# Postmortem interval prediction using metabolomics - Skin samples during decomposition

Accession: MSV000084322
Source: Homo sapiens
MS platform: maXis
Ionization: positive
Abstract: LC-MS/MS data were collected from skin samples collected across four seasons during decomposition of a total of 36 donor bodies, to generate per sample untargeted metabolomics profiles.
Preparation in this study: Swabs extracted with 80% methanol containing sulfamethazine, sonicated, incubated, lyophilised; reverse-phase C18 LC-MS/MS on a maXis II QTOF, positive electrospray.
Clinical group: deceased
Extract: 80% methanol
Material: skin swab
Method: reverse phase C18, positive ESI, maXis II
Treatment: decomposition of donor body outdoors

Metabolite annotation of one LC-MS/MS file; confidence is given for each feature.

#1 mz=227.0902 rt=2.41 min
227.090 , 1.00 = precursor / 181.048 , 0.29 = C9H9O4+ loss of C2H6O / 209.082 , 0.16 = C11H13O4+ loss of H2O / 155.070 , 0.15 = C8H11O3+ loss of C3H4O2 / 149.059 , 0.06 = C9H9O2+ loss of C2H6O3 / 211.097 , 0.05 / 140.048 , 0.05 / 167.063 , 0.04 /
181.120 , 0.04 / 173.081 , 0.04 = C8H13O4+ loss of C3H2O / 123.039 , 0.04 / 85.061 , 0.04 / 95.043 , 0.03 / 193.119 , 0.03 / 182.060 , 0.03 / 105.032 , 0.03 = C7H5O+ /
167.105 , 0.03 / 184.094 , 0.03 / 95.083 , 0.03 / 123.076 , 0.03 / 195.074 , 0.03 / 102.967 , 0.03 / 99.084 , 0.03 / 209.014 , 0.03 /
185.072 , 0.03 / 124.124 , 0.02 / 217.049 , 0.02 / 109.066 , 0.02 = C7H9O+
Interpretation: Ion formula C11H15O5+; adduct and structure open.
Ranked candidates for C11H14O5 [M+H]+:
COc1cc(C(=O)CCO)cc(OC)c1O 0.18
other 0.82

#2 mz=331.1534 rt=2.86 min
287.128 , 1.00 = C17H19O4+ loss of C2H4O / 151.076 , 0.81 = C9H11O2+ / 149.060 , 0.76 = C9H9O2+ / 331.150 , 0.62 = precursor / 329.216 , 0.57 / 313.129 , 0.49 / 313.146 , 0.45 = C19H21O4+ loss of H2O / 189.084 , 0.35 /
285.112 , 0.35 = C17H17O4+ loss of C2H6O / 255.101 , 0.29 = C16H15O3+ loss of C3H8O2 / 227.111 , 0.26 / 314.147 , 0.25 / 288.134 , 0.23 / 225.092 , 0.22 = C15H13O2+ / 281.117 , 0.21 = C18H17O3+ loss of CH6O2 / 137.060 , 0.19 = C8H9O2+ /
253.087 , 0.18 = C16H13O3+ loss of C3H10O2 / 253.132 , 0.16 / 207.105 , 0.14 / 289.139 , 0.13 / 271.129 , 0.11 / 151.034 , 0.11 / 137.033 , 0.10 / 267.095 , 0.10 /
194.073 , 0.10 / 207.081 , 0.10 / 249.092 , 0.10 = C17H13O2+ loss of C2H10O3 / 311.201 , 0.09
Interpretation: C19H23O5+; most likely C19H22O5 as [M+H]+. No structure assigned.
Ranked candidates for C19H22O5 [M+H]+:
Tetrahydrosappanone A Trimethyl Ether, COc1ccc2c(c1)OCC(Cc1ccc(OC)c(OC)c1)C2O 0.43
other 0.57

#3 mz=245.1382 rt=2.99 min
245.139 , 1.00 = precursor / 227.127 , 0.14 = C12H19O4+ loss of H2O / 189.111 , 0.14 = C9H17O4+ loss of C3H4O / 125.096 , 0.09 = C8H13O+ / 97.102 , 0.07 = C7H13+ / 171.096 , 0.03 / 190.115 , 0.02 / 228.131 , 0.02 /
107.087 , 0.02 = C8H11+ / 227.089 , 0.01 / 125.074 , 0.01 / 172.105 , 0.01 / 189.070 , 0.01 / 135.079 , 0.01 = C9H11O+ / 143.104 , 0.01 / 153.095 , 0.01 /
108.086 , 0.01 / 109.105 , 0.01 / 144.109 , 0.01 / 191.122 , 0.01 / 107.068 , 0.01
Interpretation: Ion formula C12H21O5+; adduct and structure open.

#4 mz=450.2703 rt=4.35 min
415.233 , 1.00 = C21H35O8+ loss of H2O + NH3 / 245.139 , 0.77 = C12H21O5+ / 227.126 , 0.61 = C12H19O4+ / 416.237 , 0.26 / 189.112 , 0.26 = C9H17O4+ / 397.223 , 0.18 = C21H33O7+ loss of 2 H2O + NH3 / 171.100 , 0.14 = C9H15O3+ / 448.241 , 0.12 /
228.130 , 0.09 / 228.100 , 0.09 = C14H14NO2+ / 434.230 , 0.09 / 398.221 , 0.08 = C20H32NO7+ loss of CH8O2 / 249.142 , 0.08 / 261.111 , 0.07 / 105.023 , 0.07 / 433.229 , 0.06 /
183.108 , 0.06 / 235.070 , 0.06 / 245.071 , 0.05 / 265.152 , 0.05 / 277.075 , 0.05 / 193.126 , 0.05 / 259.157 , 0.05 / 433.264 , 0.05 /
177.097 , 0.05 / 264.216 , 0.05 = C13H30NO4+ / 213.114 , 0.05 / 110.105 , 0.05
Interpretation: Best ion formula, uncertain: C21H40NO9+.

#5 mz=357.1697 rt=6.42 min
177.092 , 1.00 = C11H13O2+ / 163.075 , 0.87 = C10H11O2+ / 355.280 , 0.14 / 119.049 , 0.14 = C8H7O+ / 105.034 , 0.12 = C7H5O+ / 279.230 , 0.07 / 178.090 , 0.06 / 261.218 , 0.04 /
277.143 , 0.04 / 163.019 , 0.03 / 265.236 , 0.03 / 162.991 , 0.03 / 338.266 , 0.03 / 251.235 , 0.03 / 230.166 , 0.03 / 340.156 , 0.03 /
95.083 , 0.02 / 132.050 , 0.02 / 279.197 , 0.02 / 249.096 , 0.02 / 329.192 , 0.02 / 117.044 , 0.02 / 179.132 , 0.02 / 354.971 , 0.02 /
125.130 , 0.02 / 245.228 , 0.02 / 280.240 , 0.02 / 139.072 , 0.02
Interpretation: C21H25O5+; most likely C21H24O5 as [M+H]+. No structure assigned.
